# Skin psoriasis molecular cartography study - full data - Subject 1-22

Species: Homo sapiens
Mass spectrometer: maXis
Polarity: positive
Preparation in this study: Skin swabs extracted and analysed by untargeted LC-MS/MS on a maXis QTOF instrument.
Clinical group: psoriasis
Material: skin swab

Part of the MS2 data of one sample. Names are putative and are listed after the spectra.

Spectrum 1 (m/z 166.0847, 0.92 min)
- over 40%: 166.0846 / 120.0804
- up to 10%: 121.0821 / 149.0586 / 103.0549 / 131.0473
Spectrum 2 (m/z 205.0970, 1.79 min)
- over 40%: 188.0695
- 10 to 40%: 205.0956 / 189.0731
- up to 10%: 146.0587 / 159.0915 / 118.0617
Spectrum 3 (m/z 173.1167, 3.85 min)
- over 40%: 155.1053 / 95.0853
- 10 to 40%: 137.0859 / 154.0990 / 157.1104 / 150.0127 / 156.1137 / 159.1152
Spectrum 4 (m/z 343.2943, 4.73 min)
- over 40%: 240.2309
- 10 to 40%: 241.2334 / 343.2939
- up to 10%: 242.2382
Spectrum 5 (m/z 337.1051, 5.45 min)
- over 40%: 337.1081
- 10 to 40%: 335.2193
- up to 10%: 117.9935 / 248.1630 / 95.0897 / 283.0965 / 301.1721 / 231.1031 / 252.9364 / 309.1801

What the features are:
1 (166.0847): Composition C9H12NO2+; not identified further. Estimated probability 0.92.
Structure candidates, most likely first: 30% Cinnamic acid, O=C(O)C=Cc1ccccc1 as [M+NH4]+ | 8% Phenylalanine, NC(Cc1ccccc1)C(=O)O as [M+H]+ | 62% other
Peak assignments: 120.0804: C8H10N+ (CH2O2 lost) | 149.0586: C9H9O2+ (NH3 lost) | 166.0846: precursor
2 (205.0970): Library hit: Tryptophan; C11H12N2O2; [M+H]+; NC(Cc1c[nH]c2ccccc12)C(=O)O.
Peak assignments: 146.0587: C9H8NO+ (C2H5NO lost) | 159.0915: C10H11N2+ tryptophan immonium | 188.0695: C11H10NO2+ (NH3 lost) | 205.0956: precursor
3 (173.1167): C9H17O3+; most likely C9H16O3 as [M+H]+. No structure assigned. Estimated probability 0.92.
Structure candidates for C9H16O3 [M+H]+, most likely first: 29% Hexacyclonate, O=C(O)CC1(CO)CCCCC1 | 6% 8-oxo-nonanoic acid, CC(=O)CCCCCCC(=O)O | 4% 4-oxononanoic acid, CCCCCC(=O)CCC(=O)O | 61% other
Peak assignments: 95.0853: C7H11+ (C2H6O3 lost) | 155.1053: C9H15O2+ (H2O lost)
4 (343.2943): Composition C19H39N2O3+; not identified further.
Peak assignments: 240.2309: C15H30NO+ | 343.2939: precursor
5 (337.1051): No confident match or formula.
